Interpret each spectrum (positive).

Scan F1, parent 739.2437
    69.0342, 292 "C4H5O+"
    71.0499, 327 "C4H7O+"
    85.0290, 447 "C4H5O2+"
    129.0548, 177 "C6H9O3+"
    177.0550, 152 "C10H9O3+"
    219.0290, 296 "C11H7O5+"
    245.0444, 267 "C13H9O5+"
    261.0402, 190 "C13H9O6+"
    263.0552, 1000 "C13H11O6+"
    281.0653, 235 "C13H13O7+"
    303.0868, 200 "C16H15O6+"
    305.0653, 130 "C15H13O7+"
    315.0864, 561 "C17H15O6+"
    327.0859, 351 "C18H15O6+"
    329.0659, 218 "C17H13O7+"
    339.0715, 163 "C15H15O9+"
    347.0762, 137 "C17H15O8+"
    369.0974, 565 "C20H17O7+"
    381.0975, 232 "C21H17O7+"
    389.0869, 157 "C19H17O9+"
    395.1129, 496 "C22H19O7+"
    407.0975, 240 "C19H19O10+"
    411.1081, 201 "C22H19O8+"
    413.1236, 876 "C22H21O8+"
    425.1111, 204
    431.1345, 794 "C22H23O9+"
    443.1344, 131 "C23H23O9+"
    489.1390, 152 "C24H25O11+"
Best ion formula, uncertain: C34H43O18+. Retention time: 4.8 min.

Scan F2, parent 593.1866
    69.0343, 309 "C4H5O+"
    85.0291, 210 "C4H5O2+"
    177.0549, 210 "C10H9O3+"
    219.0290, 498 "C11H7O5+"
    245.0448, 322 "C13H9O5+"
    261.0396, 297 "C13H9O6+"
    263.0554, 1000 "C13H11O6+"
    281.0663, 201 "C13H13O7+"
    285.0443, 105
    285.0707, 104
    303.0869, 105 "C16H15O6+"
    315.0866, 402 "C17H15O6+"
    327.0863, 516 "C18H15O6+"
    329.0659, 232 "C17H13O7+"
    339.0720, 184 "C15H15O9+"
    347.0765, 113 "C17H15O8+"
    363.0712, 104 "C17H15O9+"
    369.0972, 586 "C20H17O7+"
    381.0970, 253 "C21H17O7+"
    389.0880, 134 "C19H17O9+"
    395.1130, 338 "C22H19O7+"
    407.0976, 226 "C19H19O10+"
    411.1067, 126
    413.1236, 510 "C22H21O8+"
    425.1122, 138
    431.1343, 389 "C22H23O9+"
    447.1298, 226 "C22H23O10+"
    593.1844, 167 "precursor"
Ion formula C28H33O14+; adduct and structure open. Retention time: 4.8 min.

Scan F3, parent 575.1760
    69.0343, 263 "C4H5O+"
    83.0497, 198 "C5H7O+"
    111.0444, 298 "C6H7O2+"
    177.0546, 293 "C10H9O3+"
    231.0287, 268 "C12H7O5+"
    245.0447, 236 "C13H9O5+"
    263.0552, 785 "C13H11O6+"
    285.0398, 572 "C15H9O6+"
    303.0863, 1000 "C16H15O6+"
    311.0549, 223 "C17H11O6+"
    315.0864, 650 "C17H15O6+"
    327.0502, 298 "C17H11O7+"
    329.0659, 794 "C17H13O7+"
    347.0760, 561 "C17H15O8+"
    359.0777, 192 "C18H15O8+"
    363.0710, 485 "C17H15O9+"
    371.0762, 378 "C19H15O8+"
    377.0868, 191 "C18H17O9+"
    381.0971, 740 "C21H17O7+"
    389.0869, 508 "C19H17O9+"
    395.1136, 235 "C22H19O7+"
    407.0973, 889 "C19H19O10+"
    413.1227, 281 "C22H21O8+"
    425.1125, 695
    435.1076, 242
    443.1338, 380 "C23H23O9+"
    491.1314, 207
    557.1650, 190 "C28H29O12+ loss of H2O"
Best ion formula, uncertain: C28H31O13+. Retention time: 4.8 min.

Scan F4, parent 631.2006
    333.8368, 38
    333.8720, 29
    383.1472, 81 "C20H24NaO6+"
    527.1878, 38
    545.1981, 127
    557.2010, 52 "C27H34NaO11+ loss of C2H2O3"
    569.2073, 31
    587.2109, 647 "C28H36NaO12+ loss of CO2"
    587.3057, 33
    601.1920, 88 "C28H34NaO13+ loss of CH2O"
    631.2004, 1000 "precursor"
Likely formula C29H36O14 ([M+Na]+, ion C29H36NaO14+). Retention time: 4.9 min.

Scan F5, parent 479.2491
    81.0704, 67 "C6H9+"
    85.0291, 639 "C4H5O2+"
    97.0290, 88 "C5H5O2+"
    99.0446, 54 "C5H7O2+"
    103.0395, 680 "C4H7O3+"
    109.0285, 72 "C6H5O2+"
    127.0392, 994 "C6H7O3+"
    137.1326, 70 "C10H17+"
    145.0497, 1000 "C6H9O4+"
    155.1434, 89 "C10H19O+"
    163.0602, 744 "C6H11O5+"
    187.0599, 117 "C8H11O5+"
    205.0708, 103 "C8H13O6+"
    271.0822, 79
    289.0926, 71 "C12H17O8+"
    303.0503, 98
    307.1030, 118 "C12H19O9+"
    323.1853, 79
Ion formula C22H39O11+; adduct and structure open. Retention time: 5.0 min.

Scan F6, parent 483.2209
    245.0635, 49 "C8H14NaO7+"
    289.0532, 934 "C9H14NaO9+"
    439.2309, 137 "C21H36NaO8+ loss of CO2"
    483.2206, 1000 "precursor"
Likely formula C22H36O10 ([M+Na]+, ion C22H36NaO10+). Retention time: 5.0 min.
Ranked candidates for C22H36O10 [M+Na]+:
CC1=C(CCC(C)O)C(C)(C)CC(OC2OC(COC(=O)CC(=O)O)C(O)C(O)C2O)C1 (in silico) 8%
CC(C=CC1C(C)CC(O)CC1(C)C)OC1OC(COC(=O)CC(=O)O)C(O)C(O)C1O (in silico) 5%
other 87%

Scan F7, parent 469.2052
    201.1638, 34 "C15H21+"
    205.1588, 51 "C14H21O+"
    333.0804, 75 "C11H18NaO10+"
    335.0951, 842 "C11H20NaO10+"
    405.3160, 53
    469.2049, 1000 "precursor"
Likely formula C21H34O10 ([M+Na]+, ion C21H34NaO10+). Class: Prenol lipids. Retention time: 5.0 min.

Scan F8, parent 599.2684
    154.9807, 32
    201.0373, 93 "C6H10NaO6+"
    203.0531, 130 "C6H12NaO6+"
    333.7525, 53
    333.7890, 72
    333.8237, 44
    419.2039, 190 "C21H32NaO7+"
    421.2201, 501 "C21H34NaO7+"
    437.2147, 314 "C21H34NaO8+"
    461.1705, 82
    599.2681, 1000 "precursor"
Likely formula C27H44O13 ([M+Na]+, ion C27H44NaO13+). Retention time: 5.0 min.

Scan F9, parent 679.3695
    175.1485, 83 "C13H19+"
    187.1483, 128 "C14H19+"
    219.1377, 75 "C14H19O2+"
    233.1540, 116 "C15H21O2+"
    237.1492, 54 "C14H21O3+"
    265.1434, 127 "C15H21O4+"
    407.2931, 49
    425.3059, 67 "C28H41O3+"
    435.2909, 50 "C29H39O3+"
    453.2987, 109
    471.3111, 752 "C29H43O5+"
    481.2920, 63
    499.3048, 46 "C30H43O6+"
    517.3165, 1000 "C30H45O7+"
Likely formula C36H54O12 ([M+H]+, ion C36H55O12+). Retention time: 5.1 min.

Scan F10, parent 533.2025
    82.9065, 101
    85.0288, 103 "C4H5O2+"
    119.0860, 74 "C9H11+"
    121.1465, 65
    124.9514, 64
    136.1380, 74
    147.0438, 75 "C9H7O2+"
    167.0706, 87 "C9H11O3+"
    181.0511, 65
    333.8279, 97
    333.8617, 167
    333.9444, 80
    339.1232, 395 "C20H19O5+"
    353.1395, 202 "C21H21O5+"
    371.1490, 1000 "C21H23O6+"
    510.9612, 82
Ion formula C27H33O11+; adduct and structure open. Retention time: 5.1 min.

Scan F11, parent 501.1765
    261.0913, 771 "C18H13O2+"
    289.0862, 964 "C19H13O3+"
    290.0942, 43
    291.1016, 80 "C19H15O3+"
    295.1334, 59 "C19H19O3+"
    307.0965, 58 "C19H15O4+"
    321.1125, 431 "C20H17O4+"
    323.1278, 77 "C20H19O4+"
    469.1499, 895 "C25H25O9+ loss of CH4O"
    501.1762, 1000 "precursor"
Ion formula C26H29O10+; adduct and structure open. Retention time: 5.1 min.

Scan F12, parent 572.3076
    81.0706, 209 "C6H9+"
    121.1017, 111 "C9H13+"
    149.0963, 1000 "C10H13O+"
    167.1068, 701 "C10H15O2+"
    209.1179, 65 "C12H17O3+"
    227.1282, 190 "C12H19O4+"
    293.1386, 205 "C16H21O5+"
    311.1492, 889 "C16H23O6+"
    329.1591, 360 "C16H25O7+"
Likely formula C28H42O11 ([M+NH4]+, ion C28H46NO11+). Class: Saccharolipids. Retention time: 5.2 min.
Ranked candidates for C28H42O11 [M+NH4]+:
CC(C)(O)C1CC=C(C(=O)OCC2OC(OCCC=CCC3C(=O)CCC3CC(=O)O)C(O)C(O)C2O)CC1 44%
other 56%

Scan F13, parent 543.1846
    201.0372, 59 "C6H10NaO6+"
    309.1124, 106 "C19H17O4+"
    332.1021, 21
    341.1385, 268 "C20H21O5+"
    363.1204, 275 "C20H20NaO5+"
    365.1354, 53
    483.1658, 12 "C26H27O9+ loss of H5NaO2"
    543.1844, 1000 "precursor"
Likely formula C26H32O11 ([M+Na]+, ion C26H32NaO11+). Retention time: 5.2 min.

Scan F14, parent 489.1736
    161.0210, 26 "C7H6NaO3+"
    351.1417, 498 "C16H24NaO7+"
    369.1521, 312 "C16H26NaO8+"
    448.2241, 44
    489.1733, 1000 "precursor"
Likely formula C23H30O10 ([M+Na]+, ion C23H30NaO10+). Retention time: 5.3 min.

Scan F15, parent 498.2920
    57.0707, 71 "C4H9+"
    81.0706, 59 "C6H9+"
    83.0862, 325 "C6H11+"
    85.0290, 771 "C4H5O2+"
    91.0396, 43 "C3H7O3+"
    97.0289, 158 "C5H5O2+"
    109.0287, 52 "C6H5O2+"
    127.0392, 379 "C6H7O3+"
    139.1483, 375 "C10H19+"
    145.0497, 1000 "C6H9O4+"
    163.0602, 549 "C6H11O5+"
Likely formula C22H40O11 ([M+NH4]+, ion C22H44NO11+). Retention time: 5.4 min.
Ranked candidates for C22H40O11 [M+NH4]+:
CC(C)=CCCC(C)CCOC1OC(CO)C(OC2OC(CO)C(O)C(O)C2O)C(O)C1O 8%
CC1CCC(C(C)C)C(OC2OC(CO)C(O)C(O)C2OC2OC(CO)C(O)C(O)C2O)C1 4%
other 88%

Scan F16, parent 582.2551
    85.0287, 75 "C4H5O2+"
    161.0602, 279 "C10H9O2+"
    163.0757, 68 "C10H11O2+"
    175.0750, 114 "C11H11O2+"
    188.1003, 51
    198.9853, 52
    299.1292, 88 "C18H19O4+"
    311.1283, 558 "C19H19O4+"
    325.1422, 89
    333.8113, 58
    333.8804, 120
    333.9149, 92
    343.1155, 89
    343.1543, 1000 "C20H23O5+"
    437.5070, 51
    441.0157, 65
Likely formula C28H36O12 ([M+NH4]+, ion C28H40NO12+). Retention time: 5.4 min.

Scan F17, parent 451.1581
    203.1044, 62 "C11H16NaO2+"
    287.0911, 41
    288.0953, 57
    289.0978, 98
    365.1574, 282 "C17H26NaO7+ loss of C3H2O3"
    389.1574, 88 "C19H26NaO7+ loss of CH2O3"
    407.1680, 804 "C19H28NaO8+ loss of CO2"
    451.1578, 1000 "precursor"
Likely formula C20H28O10 ([M+Na]+, ion C20H28NaO10+). Retention time: 5.4 min.

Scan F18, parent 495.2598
    85.0290, 201 "C4H5O2+"
    97.0293, 49 "C5H5O2+"
    127.0389, 105 "C6H7O3+"
    137.1328, 127 "C10H17+"
    145.0494, 111 "C6H9O4+"
    161.0970, 50 "C11H13O+"
    191.0395, 75
    251.1795, 60 "C19H23+"
    253.1931, 66
    255.1372, 52
    255.1753, 88 "C18H23O+"
    269.1902, 239 "C19H25O+"
    273.1839, 63
    279.1740, 63
    287.2008, 254 "C19H27O2+"
    297.1853, 910 "C20H25O2+"
    315.1957, 820 "C20H27O3+"
    329.1741, 53
    333.2071, 368 "C20H29O4+"
    333.8893, 80
    333.9219, 83
    361.2917, 52
    363.0604, 61
    388.2008, 58
    433.7006, 84
    449.2538, 583 "C25H37O7+ loss of CH2O2"
    464.5429, 49
    495.2592, 1000 "precursor"
Ion formula C26H39O9+; adduct and structure open. Retention time: 5.4 min.

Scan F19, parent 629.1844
    567.1840, 356 "C28H32NaO11+ loss of CH2O3"
    585.1951, 111 "C28H34NaO12+ loss of CO2"
    611.1740, 1000 "C29H32NaO13+ loss of H2O"
    629.1847, 185 "precursor"
Likely formula C29H34O14 ([M+Na]+, ion C29H34NaO14+). Retention time: 5.4 min.

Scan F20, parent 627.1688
    287.0377, 78 "C9H12NaO9+"
    289.0865, 93 "C19H13O3+"
    321.1124, 134 "C20H17O4+"
    323.1280, 111 "C20H19O4+"
    339.1234, 69 "C20H19O5+"
    345.1100, 363 "C20H18NaO4+"
    565.1678, 165 "C28H30NaO11+ loss of CH2O3"
    609.1581, 1000 "C29H30NaO13+ loss of H2O"
    627.1693, 144 "precursor"
Likely formula C29H32O14 ([M+Na]+, ion C29H32NaO14+). Retention time: 5.4 min.
Ranked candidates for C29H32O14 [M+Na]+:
CC(C)Cc1c2c(cc3c1OC1c4cc(OOC5C(O)OC(COC(=O)CC(=O)O)C(O)C5O)ccc4OCC31)OCO2 24%
other 76%

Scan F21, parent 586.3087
    73.0292, 112 "C3H5O2+"
    85.0291, 447 "C4H5O2+"
    97.0289, 170 "C5H5O2+"
    103.0394, 491 "C4H7O3+"
    109.0286, 110 "C6H5O2+"
    115.0390, 215 "C5H7O3+"
    127.0392, 865 "C6H7O3+"
    145.0497, 1000 "C6H9O4+"
    163.0602, 789 "C6H11O5+"
    165.1822, 56
    169.0499, 62 "C8H9O4+"
    181.0494, 47 "C9H9O4+"
    187.0605, 137 "C8H11O5+"
    205.0710, 129 "C8H13O6+"
    211.0604, 63 "C10H11O5+"
    223.0592, 102
    229.0715, 136 "C10H13O6+"
    241.0699, 213
    259.0806, 80
    271.0820, 175 "C12H15O7+"
    289.0927, 120 "C12H17O8+"
    295.1017, 72
    307.1029, 270 "C12H19O9+"
    319.1024, 294 "C13H19O9+"
    331.1017, 60
    351.0304, 53
    403.1240, 284
    421.1340, 106
Likely formula C25H44O14 ([M+NH4]+, ion C25H48NO14+). Retention time: 5.6 min.

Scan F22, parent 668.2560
    85.0291, 146 "C4H5O2+"
    105.0185, 63 "C3H5O4+"
    109.0288, 68 "C6H5O2+"
    127.0394, 156 "C6H7O3+"
    137.0600, 59 "C8H9O2+"
    145.0495, 48 "C6H9O4+"
    159.0285, 50 "C6H7O5+"
    161.0598, 247 "C10H9O2+"
    163.0760, 101 "C10H11O2+"
    175.0754, 74 "C11H11O2+"
    231.0494, 42 "C9H11O7+"
    291.1013, 55 "C19H15O3+"
    293.1136, 50
    297.1127, 47 "C18H17O4+"
    299.1266, 50
    311.1278, 509 "C19H19O4+"
    325.1407, 66
    333.9016, 60
    335.1282, 50 "C21H19O4+"
    343.1542, 1000 "C20H23O5+"
    367.1538, 79 "C22H23O5+"
    385.1645, 41 "C22H25O6+"
    409.1638, 47
    433.1634, 47
    451.1745, 46
Likely formula C31H38O15 ([M+NH4]+, ion C31H42NO15+). Retention time: 5.6 min.

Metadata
Organism: Mentha x piperita
Acquired on: Orbitrap Fusion
Study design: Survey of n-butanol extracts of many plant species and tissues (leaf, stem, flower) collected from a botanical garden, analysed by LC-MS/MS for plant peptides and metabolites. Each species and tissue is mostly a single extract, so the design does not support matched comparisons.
Material: stem
Setting: botanical garden, adult live plants
Title: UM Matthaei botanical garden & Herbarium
Tags: Plant peptides
